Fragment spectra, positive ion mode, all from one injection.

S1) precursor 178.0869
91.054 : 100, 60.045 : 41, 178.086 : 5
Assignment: The ion is C10H12NO2+. Likely class: Benzene and substituted derivatives. (p = 1.00). RT 3.5 min.
Peak assignments: 60.045 = C2H6NO+ | 91.054 = C7H7+ (loss of C3H5NO2) | 178.086 = C10H12NO2+ precursor

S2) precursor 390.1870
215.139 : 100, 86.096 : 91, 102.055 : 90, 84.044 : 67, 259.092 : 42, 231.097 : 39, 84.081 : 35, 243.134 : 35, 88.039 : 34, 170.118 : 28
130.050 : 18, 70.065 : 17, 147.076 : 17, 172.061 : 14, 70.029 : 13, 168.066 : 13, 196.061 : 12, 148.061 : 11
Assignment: Ion C16H28N3O8+, likely [M+H]+ of C16H27N3O8; structure open. (p = 0.98). RT 3.3 min.
Peak assignments: 70.029 = C3H4NO+ | 70.065 = C4H8N+ | 84.044 = C4H6NO+ | 84.081 = C5H10N+ | 86.096 = C5H12N+ | 88.039 = C3H6NO2+ | 102.055 = C4H8NO2+ | 130.050 = C5H8NO3+ | 147.076 = C5H11N2O3+ | 148.061 = C5H10NO4+ | 168.066 = C8H10NO3+ | 170.118 = C9H16NO2+ | 172.061 = C7H10NO4+ | 196.061 = C9H10NO4+ | 215.139 = C10H19N2O3+ | 231.097 = C9H15N2O5+ | 243.134 = C11H19N2O4+ | 259.092 = C10H15N2O6+

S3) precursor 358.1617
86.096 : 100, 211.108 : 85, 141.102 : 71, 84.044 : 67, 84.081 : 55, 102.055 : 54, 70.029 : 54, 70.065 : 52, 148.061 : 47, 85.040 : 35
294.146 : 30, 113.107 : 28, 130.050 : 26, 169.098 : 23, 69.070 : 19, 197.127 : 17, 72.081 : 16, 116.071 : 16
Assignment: Tentative composition C15H24N3O7+. (p = 0.69). RT 3.3 min.
Peak assignments: 69.070 = C5H9+ | 70.029 = C3H4NO+ | 70.065 = C4H8N+ | 72.081 = C4H10N+ | 84.044 = C4H6NO+ | 84.081 = C5H10N+ | 85.040 = C3H5N2O+ | 86.096 = C5H12N+ | 102.055 = C4H8NO2+ | 113.107 = C6H13N2+ | 116.071 = C5H10NO2+ | 130.050 = C5H8NO3+ | 141.102 = C7H13N2O+ | 148.061 = C5H10NO4+ | 169.098 = C8H13N2O2+ | 211.108 = C10H15N2O3+ | 294.146 = C14H20N3O4+ (loss of CH2O2 + H2O)

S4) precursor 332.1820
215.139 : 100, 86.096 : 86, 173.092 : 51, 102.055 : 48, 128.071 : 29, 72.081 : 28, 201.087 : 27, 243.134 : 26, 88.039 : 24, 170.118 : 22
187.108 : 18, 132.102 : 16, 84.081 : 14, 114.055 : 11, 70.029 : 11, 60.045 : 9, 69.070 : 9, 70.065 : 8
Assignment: Ion C14H26N3O6+, likely [M+H]+ of C14H25N3O6; structure open. (p = 0.97). RT 3.3 min.
Peak assignments: 60.045 = C2H6NO+ | 69.070 = C5H9+ | 70.029 = C3H4NO+ | 70.065 = C4H8N+ | 72.081 = C4H10N+ | 84.081 = C5H10N+ | 86.096 = C5H12N+ | 88.039 = C3H6NO2+ | 102.055 = C4H8NO2+ | 114.055 = C5H8NO2+ | 128.071 = C6H10NO2+ | 132.102 = C6H14NO2+ | 170.118 = C9H16NO2+ | 173.092 = C7H13N2O3+ | 187.108 = C8H15N2O3+ | 201.087 = C8H13N2O4+ | 215.139 = C10H19N2O3+ | 243.134 = C11H19N2O4+ (loss of C3H7NO2)

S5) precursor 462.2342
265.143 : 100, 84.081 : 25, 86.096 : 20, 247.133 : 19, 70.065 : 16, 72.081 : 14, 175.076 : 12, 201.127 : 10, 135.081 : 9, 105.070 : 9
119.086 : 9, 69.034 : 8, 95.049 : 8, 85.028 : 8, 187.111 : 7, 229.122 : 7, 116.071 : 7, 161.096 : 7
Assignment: The ion is C21H36NO10+. Likely class: Prenol lipids. (p = 0.92). RT 3.3 min.
Peak assignments: 69.034 = C4H5O+ | 85.028 = C4H5O2+ | 95.049 = C6H7O+ | 105.070 = C8H9+ | 119.086 = C9H11+ | 135.081 = C9H11O+ | 161.096 = C11H13O+ | 175.076 = C11H11O2+ | 187.111 = C13H15O+ | 201.127 = C14H17O+ | 229.122 = C15H17O2+ | 247.133 = C15H19O3+ | 265.143 = C15H21O4+

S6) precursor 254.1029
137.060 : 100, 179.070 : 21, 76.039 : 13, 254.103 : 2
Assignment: The ion is C12H16NO5+. Likely class: Carboxylic acids and derivatives. (p = 1.00). RT 3.4 min.
Peak assignments: 76.039 = C2H6NO2+ | 137.060 = C8H9O2+ | 179.070 = C10H11O3+ (loss of C2H5NO2) | 254.103 = C12H16NO5+ precursor

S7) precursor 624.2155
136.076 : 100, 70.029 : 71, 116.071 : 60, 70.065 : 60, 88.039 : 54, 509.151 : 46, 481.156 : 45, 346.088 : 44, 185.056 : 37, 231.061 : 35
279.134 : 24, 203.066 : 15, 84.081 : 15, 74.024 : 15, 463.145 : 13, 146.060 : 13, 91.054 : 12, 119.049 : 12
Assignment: Ion C26H34N5O13+, likely [M+H]+ of C26H33N5O13; structure open. (p = 0.99). RT 3.2 min.
Peak assignments: 70.029 = C3H4NO+ | 70.065 = C4H8N+ | 74.024 = C2H4NO2+ | 84.081 = C5H10N+ | 88.039 = C3H6NO2+ | 91.054 = C7H7+ | 116.071 = C5H10NO2+ | 119.049 = C8H7O+ | 136.076 = C8H10NO+ | 146.060 = C9H8NO+ | 185.056 = C7H9N2O4+ | 203.066 = C7H11N2O5+ | 231.061 = C8H11N2O6+ | 279.134 = C14H19N2O4+ | 346.088 = C12H16N3O9+ | 481.156 = C20H25N4O10+ | 509.151 = C21H25N4O11+

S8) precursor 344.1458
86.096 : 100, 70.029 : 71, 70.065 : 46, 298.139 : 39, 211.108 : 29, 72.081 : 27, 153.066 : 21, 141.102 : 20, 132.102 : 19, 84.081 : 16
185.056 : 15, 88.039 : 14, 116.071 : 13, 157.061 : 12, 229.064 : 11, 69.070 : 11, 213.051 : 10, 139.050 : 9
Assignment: Tentative composition C14H22N3O7+. Another ion of the same compound would help confirm this. (p = 0.89). RT 3.2 min.
Peak assignments: 69.070 = C5H9+ | 70.029 = C3H4NO+ | 70.065 = C4H8N+ | 72.081 = C4H10N+ | 84.081 = C5H10N+ | 86.096 = C5H12N+ | 88.039 = C3H6NO2+ | 116.071 = C5H10NO2+ | 132.102 = C6H14NO2+ | 139.050 = C6H7N2O2+ | 141.102 = C7H13N2O+ | 153.066 = C7H9N2O2+ | 157.061 = C6H9N2O3+ | 185.056 = C7H9N2O4+ | 211.108 = C10H15N2O3+ | 213.051 = C8H9N2O5+ | 298.139 = C13H20N3O5+ (loss of CH2O2)

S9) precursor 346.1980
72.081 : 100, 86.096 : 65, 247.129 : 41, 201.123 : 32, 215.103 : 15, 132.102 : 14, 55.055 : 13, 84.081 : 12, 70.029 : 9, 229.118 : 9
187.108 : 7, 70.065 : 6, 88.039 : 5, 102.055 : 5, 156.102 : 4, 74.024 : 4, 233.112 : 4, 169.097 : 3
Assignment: Ion C15H28N3O6+, likely [M+H]+ of C15H27N3O6; structure open. Likely class: Polypeptides. (p = 0.99). RT 3.4 min.
Candidates for C15H27N3O6 [M+H]+, with the chance of each: Val-Asp-Ile, CCC(C)C(NC(=O)C(CC(=O)O)NC(=O)C(N)C(C)C)C(=O)O (0.07) | Val-Asp-Leu, CC(C)CC(NC(=O)C(CC(=O)O)NC(=O)C(N)C(C)C)C(=O)O (0.06) | none of these (0.87)
Peak assignments: 55.055 = C4H7+ | 70.029 = C3H4NO+ | 70.065 = C4H8N+ | 72.081 = C4H10N+ | 84.081 = C5H10N+ | 86.096 = C5H12N+ | 88.039 = C3H6NO2+ | 102.055 = C4H8NO2+ | 132.102 = C6H14NO2+ | 156.102 = C8H14NO2+ | 187.108 = C8H15N2O3+ | 201.123 = C9H17N2O3+ | 215.103 = C9H15N2O4+ | 229.118 = C10H17N2O4+ | 247.129 = C10H19N2O5+ (loss of C5H9NO)

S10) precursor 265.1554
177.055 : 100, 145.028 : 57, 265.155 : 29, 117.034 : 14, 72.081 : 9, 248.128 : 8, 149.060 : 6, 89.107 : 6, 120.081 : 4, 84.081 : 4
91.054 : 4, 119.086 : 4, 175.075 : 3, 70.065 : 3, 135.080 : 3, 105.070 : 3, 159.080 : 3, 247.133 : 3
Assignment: [M+H]+ of C14H20N2O3. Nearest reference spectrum Feruloylputrescine, COc1cc(C=CC(=O)NCCCCN)ccc1O; the fit is partial, so an isomer is as likely. Class: Cinnamic acids and derivatives. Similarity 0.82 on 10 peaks. RT 3.3 min.
Peak assignments: 72.081 = C4H10N+ | 89.107 = C4H13N2+ | 91.054 = C7H7+ | 117.034 = C8H5O+ | 145.028 = C9H5O2+ | 149.060 = C9H9O2+ | 177.055 = C10H9O3+ (loss of C4H12N2) | 248.128 = C14H18NO3+ (loss of NH3) | 265.155 = C14H21N2O3+ precursor

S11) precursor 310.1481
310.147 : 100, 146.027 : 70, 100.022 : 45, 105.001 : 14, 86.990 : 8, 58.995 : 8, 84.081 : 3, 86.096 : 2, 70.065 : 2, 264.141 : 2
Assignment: Formula only (level 4): C16H23NO3S, [M+H]+. RT 3.4 min.
Peak assignments: 58.995 = C2H3S+ | 84.081 = C5H10N+ | 86.990 = C3H3OS+ | 100.022 = C4H6NS+ | 105.001 = C3H5O2S+ | 146.027 = C5H8NO2S+ | 310.147 = C16H24NO3S+ precursor

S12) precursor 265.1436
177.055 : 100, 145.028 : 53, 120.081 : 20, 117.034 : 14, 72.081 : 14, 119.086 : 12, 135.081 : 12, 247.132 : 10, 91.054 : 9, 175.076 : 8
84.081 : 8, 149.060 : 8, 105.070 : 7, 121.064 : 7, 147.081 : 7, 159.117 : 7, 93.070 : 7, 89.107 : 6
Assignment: Precursor ion composition C15H21O4+; no structure assigned. RT 3.3 min.
Peak assignments: 91.054 = C7H7+ | 93.070 = C7H9+ | 105.070 = C8H9+ | 117.034 = C8H5O+ | 119.086 = C9H11+ | 121.064 = C8H9O+ | 135.081 = C9H11O+ | 145.028 = C9H5O2+ | 147.081 = C10H11O+ | 149.060 = C9H9O2+ | 159.117 = C12H15+ | 175.076 = C11H11O2+ (loss of C4H10O2) | 177.055 = C10H9O3+ (loss of C5H12O) | 247.132 = C15H19O3+ (loss of H2O)

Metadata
Organism or sample type: Mus musculus
Mass spectrometer: Q Exactive
Method: Q Exactive
Strain: C57BL/6J
Material: feces
Study: Hyperglycemic Gut Antibiotic Resilience
